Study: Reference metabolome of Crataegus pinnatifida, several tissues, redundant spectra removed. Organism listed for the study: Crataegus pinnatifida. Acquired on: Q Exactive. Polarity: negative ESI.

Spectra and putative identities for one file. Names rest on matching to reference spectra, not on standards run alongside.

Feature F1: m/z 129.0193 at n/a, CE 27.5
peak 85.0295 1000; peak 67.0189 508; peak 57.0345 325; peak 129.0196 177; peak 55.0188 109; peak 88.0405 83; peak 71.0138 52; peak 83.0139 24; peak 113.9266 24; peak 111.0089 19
C5H5O4-; most likely C5H6O4 as [M-H]-. No structure assigned.
Assigned peaks: 55.0188 = C3H3O- (C2H2O3 lost) | 57.0345 = C3H5O- (C2O3 lost) | 67.0189 = C4H3O- (CH2O3 lost) | 71.0138 = C3H3O2- (C2H2O2 lost) | 85.0295 = C4H5O2- (CO2 lost) | 129.0196 = precursor
Candidates for C5H6O4 [M-H]-, with the chance of each: 3-hydroxy-2,3-dihydrofuran-5-carboxylic acid, O=C(O)C1=CC(O)CO1: 21% | 4-(hydroxymethyl)-3,6-dioxabicyclo[3.1.0]hexan-2-one, O=C1OC(CO)C2OC12: 10% | 5-hydroxy-3,7-dioxabicyclo[4.1.0]heptan-2-one, O=C1OCC(O)C2OC12: 5% | none of these: 64%

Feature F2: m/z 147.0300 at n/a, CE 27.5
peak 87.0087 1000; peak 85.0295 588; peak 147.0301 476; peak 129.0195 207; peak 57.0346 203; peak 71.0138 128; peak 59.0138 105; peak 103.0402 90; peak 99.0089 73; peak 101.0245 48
Putatively Citramalic acid (C5H8O5, [M-H]-): CC(O)(CC(=O)O)C(=O)O.
Assigned peaks: 57.0346 = C3H5O- (C2H2O4 lost) | 59.0138 = C2H3O2- acetate or sugar cross-ring ion | 85.0295 = C4H5O2- (CH2O3 lost) | 87.0087 = C3H3O3- (C2H4O2 lost) | 101.0245 = C4H5O3- (CH2O2 lost) | 103.0402 = C4H7O3- (CO2 lost) | 129.0195 = C5H5O4- (H2O lost) | 147.0301 = precursor

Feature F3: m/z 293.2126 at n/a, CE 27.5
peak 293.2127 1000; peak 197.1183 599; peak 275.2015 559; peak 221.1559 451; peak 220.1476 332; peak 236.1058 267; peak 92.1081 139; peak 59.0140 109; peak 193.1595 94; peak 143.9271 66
The ion is C18H29O3-. Class: Fatty Acyls.
Assigned peaks: 59.0140 = C2H3O2- | 193.1595 = C13H21O- | 197.1183 = C11H17O3- (C7H12 lost) | 220.1476 = C14H20O2-• | 275.2015 = C18H27O2- (H2O lost) | 293.2127 = precursor

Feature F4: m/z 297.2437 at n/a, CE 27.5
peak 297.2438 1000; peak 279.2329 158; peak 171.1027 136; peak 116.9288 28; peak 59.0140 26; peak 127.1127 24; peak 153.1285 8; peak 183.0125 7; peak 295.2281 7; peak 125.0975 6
The ion is C18H33O3-. Class: Fatty Acyls.
Assigned peaks: 59.0140 = C2H3O2- | 127.1127 = C8H15O- | 153.1285 = C10H17O- | 171.1027 = C9H15O3- | 279.2329 = C18H31O2- (H2O lost) | 297.2438 = precursor

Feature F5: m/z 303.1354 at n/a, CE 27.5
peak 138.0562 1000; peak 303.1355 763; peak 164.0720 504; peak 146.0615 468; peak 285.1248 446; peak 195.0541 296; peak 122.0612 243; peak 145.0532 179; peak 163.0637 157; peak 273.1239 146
C16H19N2O4-; most likely C16H20N2O4 as [M-H]-. No structure assigned.
Assigned peaks: 122.0612 = C7H8NO- | 138.0562 = C7H8NO2- | 145.0532 = C9H7NO-• | 146.0615 = C9H8NO- | 163.0637 = C9H9NO2-• | 164.0720 = C9H10NO2- | 195.0541 = C9H9NO4-• | 273.1239 = C15H17N2O3- (CH2O lost) | 285.1248 = C16H17N2O3- (H2O lost) | 303.1355 = precursor

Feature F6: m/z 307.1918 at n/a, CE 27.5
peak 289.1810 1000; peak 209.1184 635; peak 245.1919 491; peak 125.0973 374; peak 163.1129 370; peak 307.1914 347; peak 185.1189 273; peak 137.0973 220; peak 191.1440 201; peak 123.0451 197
The ion is C18H27O4-.
Assigned peaks: 123.0451 = C7H7O2- | 125.0973 = C8H13O- | 137.0973 = C9H13O- | 163.1129 = C11H15O- | 185.1189 = C10H17O3- | 191.1440 = C13H19O- | 209.1184 = C12H17O3- (C6H10O lost) | 245.1919 = C17H25O- (CH2O3 lost) | 289.1810 = C18H25O3- (H2O lost) | 307.1914 = precursor

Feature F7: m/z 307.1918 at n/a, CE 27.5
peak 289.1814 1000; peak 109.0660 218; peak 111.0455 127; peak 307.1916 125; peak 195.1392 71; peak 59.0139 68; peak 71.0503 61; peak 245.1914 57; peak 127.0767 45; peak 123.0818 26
The ion is C18H27O4-.
Assigned peaks: 59.0139 = C2H3O2- | 71.0503 = C4H7O- | 109.0660 = C7H9O- | 111.0455 = C6H7O2- | 127.0767 = C7H11O2- | 195.1392 = C12H19O2- | 245.1914 = C17H25O- (CH2O3 lost) | 289.1814 = C18H25O3- (H2O lost) | 307.1916 = precursor

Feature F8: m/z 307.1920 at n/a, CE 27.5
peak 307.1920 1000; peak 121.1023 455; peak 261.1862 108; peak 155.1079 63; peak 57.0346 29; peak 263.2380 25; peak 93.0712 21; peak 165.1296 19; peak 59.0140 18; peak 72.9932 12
The ion is C18H27O4-. Class: Fatty Acyls.
Assigned peaks: 57.0346 = C3H5O- | 93.0712 = C7H9- | 121.1023 = C9H13- | 155.1079 = C9H15O2- | 165.1296 = C11H17O- | 261.1862 = C17H25O2- (CH2O2 lost) | 307.1920 = precursor

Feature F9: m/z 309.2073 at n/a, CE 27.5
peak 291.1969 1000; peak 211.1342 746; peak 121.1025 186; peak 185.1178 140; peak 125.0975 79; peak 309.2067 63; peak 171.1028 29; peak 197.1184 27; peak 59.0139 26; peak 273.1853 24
The ion is C18H29O4-. Class: Fatty Acyls.
Assigned peaks: 121.1025 = C9H13- | 125.0975 = C8H13O- | 185.1178 = C10H17O3- | 211.1342 = C12H19O3- (C6H10O lost) | 291.1969 = C18H27O3- (H2O lost) | 309.2067 = precursor

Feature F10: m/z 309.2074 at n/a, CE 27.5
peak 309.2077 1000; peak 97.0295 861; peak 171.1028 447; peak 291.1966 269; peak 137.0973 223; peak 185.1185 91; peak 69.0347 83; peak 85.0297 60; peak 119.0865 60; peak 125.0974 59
The ion is C18H29O4-.
Assigned peaks: 69.0347 = C4H5O- | 85.0297 = C4H5O2- | 97.0295 = C5H5O2- | 119.0865 = C9H11- | 125.0974 = C8H13O- | 137.0973 = C9H13O- | 171.1028 = C9H15O3- | 185.1185 = C10H17O3- | 291.1966 = C18H27O3- (H2O lost) | 309.2077 = precursor

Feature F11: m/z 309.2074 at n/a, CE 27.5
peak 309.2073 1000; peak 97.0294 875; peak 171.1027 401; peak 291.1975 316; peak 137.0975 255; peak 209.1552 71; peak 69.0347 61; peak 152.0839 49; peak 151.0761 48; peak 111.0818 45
The ion is C18H29O4-.
Assigned peaks: 69.0347 = C4H5O- | 97.0294 = C5H5O2- | 111.0818 = C7H11O- | 137.0975 = C9H13O- | 151.0761 = C9H11O2- | 171.1027 = C9H15O3- | 209.1552 = C13H21O2- | 291.1975 = C18H27O3- (H2O lost) | 309.2073 = precursor

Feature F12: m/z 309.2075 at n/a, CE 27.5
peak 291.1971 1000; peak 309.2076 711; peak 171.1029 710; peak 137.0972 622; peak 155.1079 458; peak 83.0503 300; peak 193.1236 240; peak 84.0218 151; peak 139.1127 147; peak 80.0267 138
The ion is C18H29O4-.
Assigned peaks: 80.0267 = C5H4O-• | 83.0503 = C5H7O- | 137.0972 = C9H13O- | 139.1127 = C9H15O- | 155.1079 = C9H15O2- | 171.1029 = C9H15O3- | 193.1236 = C12H17O2- | 291.1971 = C18H27O3- (H2O lost) | 309.2076 = precursor

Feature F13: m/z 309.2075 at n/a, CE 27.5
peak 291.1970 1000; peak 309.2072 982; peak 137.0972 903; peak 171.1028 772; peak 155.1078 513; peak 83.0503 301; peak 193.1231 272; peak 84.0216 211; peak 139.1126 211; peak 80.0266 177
The ion is C18H29O4-.
Assigned peaks: 80.0266 = C5H4O-• | 83.0503 = C5H7O- | 137.0972 = C9H13O- | 139.1126 = C9H15O- | 155.1078 = C9H15O2- | 171.1028 = C9H15O3- | 193.1231 = C12H17O2- | 291.1970 = C18H27O3- (H2O lost) | 309.2072 = precursor

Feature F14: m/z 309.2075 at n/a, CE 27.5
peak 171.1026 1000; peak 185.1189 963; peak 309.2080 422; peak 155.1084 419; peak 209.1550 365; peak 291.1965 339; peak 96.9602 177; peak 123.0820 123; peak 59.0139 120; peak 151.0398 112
The ion is C18H29O4-.
Assigned peaks: 59.0139 = C2H3O2- | 123.0820 = C8H11O- | 151.0398 = C8H7O3- | 155.1084 = C9H15O2- | 171.1026 = C9H15O3- | 185.1189 = C10H17O3- | 209.1550 = C13H21O2- | 291.1965 = C18H27O3- (H2O lost) | 309.2080 = precursor

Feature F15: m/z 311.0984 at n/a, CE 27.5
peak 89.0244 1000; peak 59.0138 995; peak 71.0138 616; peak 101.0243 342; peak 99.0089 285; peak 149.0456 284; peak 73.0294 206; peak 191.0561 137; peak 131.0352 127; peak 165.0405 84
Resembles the [M-H]- spectrum of Melibiose (OCC1OC(OCC2OC(O)C(O)C(O)C2O)C(O)C(O)C1O, m/z 341.1089); the precursor differs by -CH2O. That gives C11H20O10 ([M-H]-). Treat the relationship as a lead only.
Assigned peaks: 59.0138 = C2H3O2- | 71.0138 = C3H3O2- | 73.0294 = C3H5O2- | 89.0244 = C3H5O3- | 101.0243 = C4H5O3- | 131.0352 = C5H7O4- | 149.0456 = C5H9O5- | 191.0561 = C7H11O6-

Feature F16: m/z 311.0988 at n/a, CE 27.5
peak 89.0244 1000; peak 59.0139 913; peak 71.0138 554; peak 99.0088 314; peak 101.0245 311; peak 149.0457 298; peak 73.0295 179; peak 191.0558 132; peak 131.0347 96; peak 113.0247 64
Level 3: related to the [M-H]- ion of Melibiose, OCC1OC(OCC2OC(O)C(O)C(O)C2O)C(O)C(O)C1O, with -CH2O (-30.0106 Da). Formula C11H20O10, [M-H]-. Treat the relationship as a lead only.
Assigned peaks: 59.0139 = C2H3O2- | 71.0138 = C3H3O2- | 73.0295 = C3H5O2- | 89.0244 = C3H5O3- | 101.0245 = C4H5O3- | 113.0247 = C5H5O3- | 131.0347 = C5H7O4- | 149.0457 = C5H9O5- | 191.0558 = C7H11O6-

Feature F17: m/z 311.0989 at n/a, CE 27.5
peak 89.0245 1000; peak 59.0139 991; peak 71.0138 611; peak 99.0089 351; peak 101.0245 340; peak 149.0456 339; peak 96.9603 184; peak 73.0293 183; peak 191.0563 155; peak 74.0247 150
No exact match. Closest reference: Melibiose, OCC1OC(OCC2OC(O)C(O)C(O)C2O)C(O)C(O)C1O ([M-H]- 341.1089), shifted by -30.0106 (-CH2O). So [M-H]- of C11H20O10. The scaffold is a hypothesis.
Assigned peaks: 59.0139 = C2H3O2- | 71.0138 = C3H3O2- | 73.0293 = C3H5O2- | 89.0245 = C3H5O3- | 101.0245 = C4H5O3- | 149.0456 = C5H9O5- | 191.0563 = C7H11O6-

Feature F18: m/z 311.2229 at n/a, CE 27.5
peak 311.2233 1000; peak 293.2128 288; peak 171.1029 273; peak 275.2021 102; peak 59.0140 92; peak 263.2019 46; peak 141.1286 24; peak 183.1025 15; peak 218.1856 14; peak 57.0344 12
C18H31O4-; most likely C18H32O4 as [M-H]-. No structure assigned.
Assigned peaks: 57.0344 = C3H5O- | 59.0140 = C2H3O2- | 141.1286 = C9H17O- | 171.1029 = C9H15O3- | 183.1025 = C10H15O3- | 263.2019 = C17H27O2- (CH4O2 lost) | 275.2021 = C18H27O2- (2 H2O lost) | 293.2128 = C18H29O3- (H2O lost) | 311.2233 = precursor

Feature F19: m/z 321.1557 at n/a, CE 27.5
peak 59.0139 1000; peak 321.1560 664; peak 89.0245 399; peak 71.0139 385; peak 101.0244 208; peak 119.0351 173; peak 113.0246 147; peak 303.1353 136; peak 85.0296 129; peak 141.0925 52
C14H25O8-; most likely C14H26O8 as [M-H]-. No structure assigned.
Assigned peaks: 59.0139 = C2H3O2- | 71.0139 = C3H3O2- | 85.0296 = C4H5O2- | 89.0245 = C3H5O3- | 101.0244 = C4H5O3- | 113.0246 = C5H5O3- | 119.0351 = C4H7O4- | 141.0925 = C8H13O2- | 321.1560 = precursor

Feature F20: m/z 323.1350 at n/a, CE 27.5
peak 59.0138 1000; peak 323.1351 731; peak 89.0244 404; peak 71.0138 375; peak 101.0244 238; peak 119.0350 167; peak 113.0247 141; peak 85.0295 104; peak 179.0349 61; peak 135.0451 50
C13H23O9-; most likely C13H24O9 as [M-H]-. No structure assigned.
Assigned peaks: 59.0138 = C2H3O2- | 71.0138 = C3H3O2- | 85.0295 = C4H5O2- | 89.0244 = C3H5O3- | 101.0244 = C4H5O3- | 113.0247 = C5H5O3- | 119.0350 = C4H7O4- | 135.0451 = C8H7O2- | 323.1351 = precursor

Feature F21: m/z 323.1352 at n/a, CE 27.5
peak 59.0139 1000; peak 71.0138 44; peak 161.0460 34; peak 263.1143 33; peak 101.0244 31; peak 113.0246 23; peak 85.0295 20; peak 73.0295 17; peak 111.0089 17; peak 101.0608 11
The ion is C13H23O9-.
Assigned peaks: 59.0139 = C2H3O2- | 71.0138 = C3H3O2-

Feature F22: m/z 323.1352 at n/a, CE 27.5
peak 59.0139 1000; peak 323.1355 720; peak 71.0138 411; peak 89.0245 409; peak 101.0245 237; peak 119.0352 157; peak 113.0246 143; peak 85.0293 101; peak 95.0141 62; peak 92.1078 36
C13H23O9-; most likely C13H24O9 as [M-H]-. No structure assigned.
Assigned peaks: 59.0139 = C2H3O2- | 71.0138 = C3H3O2- | 85.0293 = C4H5O2- | 89.0245 = C3H5O3- | 95.0141 = C5H3O2- | 101.0245 = C4H5O3- | 113.0246 = C5H5O3- | 119.0352 = C4H7O4- | 323.1355 = precursor

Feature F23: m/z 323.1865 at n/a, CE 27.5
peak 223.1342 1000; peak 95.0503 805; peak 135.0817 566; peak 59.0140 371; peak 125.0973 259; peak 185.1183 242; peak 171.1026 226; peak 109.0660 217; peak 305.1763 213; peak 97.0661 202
C18H27O5-; most likely C18H28O5 as [M-H]-. No structure assigned.
Assigned peaks: 59.0140 = C2H3O2- | 95.0503 = C6H7O- | 97.0661 = C6H9O- | 109.0660 = C7H9O- | 125.0973 = C8H13O- | 135.0817 = C9H11O- | 171.1026 = C9H15O3- | 185.1183 = C10H17O3- | 223.1342 = C13H19O3- | 305.1763 = C18H25O4- (H2O lost)

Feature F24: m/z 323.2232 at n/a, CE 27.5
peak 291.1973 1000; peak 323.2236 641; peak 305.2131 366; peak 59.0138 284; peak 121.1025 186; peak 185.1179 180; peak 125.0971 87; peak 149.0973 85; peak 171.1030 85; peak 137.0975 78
C19H31O4-; most likely C19H32O4 as [M-H]-. No structure assigned. Class: Fatty Acyls.
Assigned peaks: 59.0138 = C2H3O2- | 121.1025 = C9H13- | 125.0971 = C8H13O- | 137.0975 = C9H13O- | 149.0973 = C10H13O- | 171.1030 = C9H15O3- | 185.1179 = C10H17O3- | 291.1973 = C18H27O3- (CH4O lost) | 305.2131 = C19H29O3- (H2O lost) | 323.2236 = precursor

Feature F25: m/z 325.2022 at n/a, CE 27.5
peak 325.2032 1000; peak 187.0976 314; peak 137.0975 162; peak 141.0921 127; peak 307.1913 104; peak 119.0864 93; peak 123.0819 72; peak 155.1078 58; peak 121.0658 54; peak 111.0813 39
The ion is C18H29O5-.
Assigned peaks: 111.0813 = C7H11O- | 119.0864 = C9H11- | 121.0658 = C8H9O- | 123.0819 = C8H11O- | 137.0975 = C9H13O- | 141.0921 = C8H13O2- | 155.1078 = C9H15O2- | 187.0976 = C9H15O4- | 307.1913 = C18H27O4- (H2O lost) | 325.2032 = precursor

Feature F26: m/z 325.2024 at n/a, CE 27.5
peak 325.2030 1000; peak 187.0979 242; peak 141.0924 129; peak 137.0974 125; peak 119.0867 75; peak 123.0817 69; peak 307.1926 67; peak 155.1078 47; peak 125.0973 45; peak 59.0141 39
The ion is C18H29O5-.
Assigned peaks: 59.0141 = C2H3O2- | 119.0867 = C9H11- | 123.0817 = C8H11O- | 125.0973 = C8H13O- | 137.0974 = C9H13O- | 141.0924 = C8H13O2- | 155.1078 = C9H15O2- | 187.0979 = C9H15O4- | 307.1926 = C18H27O4- (H2O lost) | 325.2030 = precursor

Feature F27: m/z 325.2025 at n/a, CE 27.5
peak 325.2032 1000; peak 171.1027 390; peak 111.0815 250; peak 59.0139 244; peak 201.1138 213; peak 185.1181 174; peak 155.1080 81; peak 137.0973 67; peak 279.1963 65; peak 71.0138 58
The ion is C18H29O5-.
Assigned peaks: 59.0139 = C2H3O2- | 71.0138 = C3H3O2- | 111.0815 = C7H11O- | 137.0973 = C9H13O- | 155.1080 = C9H15O2- | 171.1027 = C9H15O3- | 185.1181 = C10H17O3- | 201.1138 = C10H17O4- | 279.1963 = C17H27O3- (CH2O2 lost) | 325.2032 = precursor

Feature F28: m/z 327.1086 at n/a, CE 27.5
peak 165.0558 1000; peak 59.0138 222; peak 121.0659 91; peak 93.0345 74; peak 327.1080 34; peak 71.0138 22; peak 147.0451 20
C15H19O8-; most likely C15H20O8 as [M-H]-. No structure assigned.
Assigned peaks: 59.0138 = C2H3O2- | 93.0345 = C6H5O- | 121.0659 = C8H9O- | 165.0558 = C9H9O3- | 327.1080 = precursor

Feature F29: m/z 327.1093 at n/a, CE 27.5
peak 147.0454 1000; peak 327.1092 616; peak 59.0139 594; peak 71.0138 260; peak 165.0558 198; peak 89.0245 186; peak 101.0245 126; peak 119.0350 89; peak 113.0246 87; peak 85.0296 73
C15H19O8-; most likely C15H20O8 as [M-H]-. No structure assigned.
Assigned peaks: 59.0139 = C2H3O2- | 71.0138 = C3H3O2- | 85.0296 = C4H5O2- | 89.0245 = C3H5O3- | 101.0245 = C4H5O3- | 113.0246 = C5H5O3- | 119.0350 = C4H7O4- | 147.0454 = C9H7O2- | 165.0558 = C9H9O3- | 327.1092 = precursor
Candidates for C15H20O8 [M-H]-, with the chance of each: O=C(O)C(Cc1ccccc1)OC1OC(CO)C(O)C(O)C1O (in silico): 22% | none of these: 78%

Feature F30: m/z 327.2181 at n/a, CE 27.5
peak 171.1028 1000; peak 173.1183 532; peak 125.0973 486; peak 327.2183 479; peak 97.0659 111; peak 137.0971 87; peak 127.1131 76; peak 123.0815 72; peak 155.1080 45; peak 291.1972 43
C18H31O5-; most likely C18H32O5 as [M-H]-. No structure assigned.
Assigned peaks: 97.0659 = C6H9O- | 123.0815 = C8H11O- | 125.0973 = C8H13O- | 127.1131 = C8H15O- | 137.0971 = C9H13O- | 155.1080 = C9H15O2- | 171.1028 = C9H15O3- | 173.1183 = C9H17O3- | 291.1972 = C18H27O3- (2 H2O lost) | 327.2183 = precursor

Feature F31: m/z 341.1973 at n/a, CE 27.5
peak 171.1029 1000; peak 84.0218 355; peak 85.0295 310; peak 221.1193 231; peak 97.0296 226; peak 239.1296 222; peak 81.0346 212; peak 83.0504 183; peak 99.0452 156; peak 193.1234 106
C18H29O6-; most likely C18H30O6 as [M-H]-. No structure assigned.
Assigned peaks: 81.0346 = C5H5O- | 83.0504 = C5H7O- | 85.0295 = C4H5O2- | 97.0296 = C5H5O2- | 99.0452 = C5H7O2- | 171.1029 = C9H15O3- | 193.1234 = C12H17O2- | 221.1193 = C13H17O3- | 239.1296 = C13H19O4-

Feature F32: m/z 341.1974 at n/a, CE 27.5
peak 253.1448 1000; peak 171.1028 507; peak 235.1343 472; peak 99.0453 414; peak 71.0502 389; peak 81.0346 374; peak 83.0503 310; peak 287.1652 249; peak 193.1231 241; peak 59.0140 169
C18H29O6-; most likely C18H30O6 as [M-H]-. No structure assigned.
Assigned peaks: 59.0140 = C2H3O2- | 71.0502 = C4H7O- | 81.0346 = C5H5O- | 83.0503 = C5H7O- | 99.0453 = C5H7O2- | 171.1028 = C9H15O3- | 193.1231 = C12H17O2- | 235.1343 = C14H19O3- | 253.1448 = C14H21O4- (C4H8O2 lost) | 287.1652 = C18H23O3- (3 H2O lost)

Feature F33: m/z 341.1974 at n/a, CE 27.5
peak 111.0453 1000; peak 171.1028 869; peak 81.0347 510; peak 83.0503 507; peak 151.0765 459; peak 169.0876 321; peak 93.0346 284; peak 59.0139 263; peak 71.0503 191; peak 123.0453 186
The ion is C18H29O6-.
Assigned peaks: 59.0139 = C2H3O2- | 71.0503 = C4H7O- | 81.0347 = C5H5O- | 83.0503 = C5H7O- | 93.0346 = C6H5O- | 111.0453 = C6H7O2- | 123.0453 = C7H7O2- | 151.0765 = C9H11O2- | 169.0876 = C9H13O3- | 171.1028 = C9H15O3-

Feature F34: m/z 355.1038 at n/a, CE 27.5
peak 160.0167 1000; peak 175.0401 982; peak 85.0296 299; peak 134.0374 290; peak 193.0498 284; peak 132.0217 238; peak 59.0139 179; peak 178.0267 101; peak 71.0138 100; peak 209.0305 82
C16H19O9-; most likely C16H20O9 as [M-H]-. No structure assigned. Class: Cinnamic acids and derivatives.
Assigned peaks: 59.0139 = C2H3O2- | 71.0138 = C3H3O2- | 85.0296 = C4H5O2- | 134.0374 = C8H6O2-• | 175.0401 = C10H7O3- | 178.0267 = C9H6O4-• | 193.0498 = C10H9O4- | 209.0305 = C6H9O8-
Candidates for C16H20O9 [M-H]-, with the chance of each: COc1cc(C=CC(=O)OC2C(O)OC(CO)C(O)C2O)ccc1O: 47% | HY-N2723, COc1cc(C=CC(=O)OCC2OC(O)C(O)C(O)C2O)ccc1O: 4% | Feruloyl Hexoside, COc1cc(C=CC(=O)OC2OC(CO)C(O)C(O)C2O)ccc1O: 4% | none of these: 45%

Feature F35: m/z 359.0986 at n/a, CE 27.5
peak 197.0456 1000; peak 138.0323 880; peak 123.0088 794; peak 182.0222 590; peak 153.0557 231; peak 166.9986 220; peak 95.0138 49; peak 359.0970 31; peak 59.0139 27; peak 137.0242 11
C15H19O10-; most likely C15H20O10 as [M-H]-. No structure assigned.
Assigned peaks: 95.0138 = C5H3O2- | 138.0323 = C7H6O3-• | 153.0557 = C8H9O3- | 182.0222 = C8H6O5-• | 197.0456 = C9H9O5- | 359.0970 = precursor

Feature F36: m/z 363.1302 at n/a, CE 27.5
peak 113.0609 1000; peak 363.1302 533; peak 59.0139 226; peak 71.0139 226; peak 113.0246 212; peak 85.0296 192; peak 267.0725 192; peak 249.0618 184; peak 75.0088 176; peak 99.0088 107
C15H23O10-; most likely C15H24O10 as [M-H]-. No structure assigned.
Assigned peaks: 59.0139 = C2H3O2- | 71.0139 = C3H3O2- | 75.0088 = C2H3O3- | 85.0296 = C4H5O2- | 99.0088 = C4H3O3- | 113.0246 = C5H5O3- | 113.0609 = C6H9O2- | 249.0618 = C9H13O8- | 267.0725 = C9H15O9- (C6H8O lost) | 363.1302 = precursor

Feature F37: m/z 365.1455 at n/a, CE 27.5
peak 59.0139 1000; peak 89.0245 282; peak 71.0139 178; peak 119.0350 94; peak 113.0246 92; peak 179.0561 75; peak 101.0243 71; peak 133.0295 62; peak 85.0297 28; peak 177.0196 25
The ion is C15H25O10-.
Assigned peaks: 59.0139 = C2H3O2- | 71.0139 = C3H3O2- | 89.0245 = C3H5O3- | 101.0243 = C4H5O3- | 113.0246 = C5H5O3- | 119.0350 = C4H7O4- | 133.0295 = C8H5O2- | 179.0561 = C6H11O6-

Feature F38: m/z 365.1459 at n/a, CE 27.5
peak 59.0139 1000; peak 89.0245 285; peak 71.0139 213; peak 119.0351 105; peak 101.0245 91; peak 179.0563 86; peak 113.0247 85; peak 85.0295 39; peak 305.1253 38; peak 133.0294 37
The ion is C15H25O10-.
Assigned peaks: 59.0139 = C2H3O2- | 71.0139 = C3H3O2- | 89.0245 = C3H5O3- | 101.0245 = C4H5O3- | 113.0247 = C5H5O3- | 119.0351 = C4H7O4- | 179.0563 = C6H11O6-
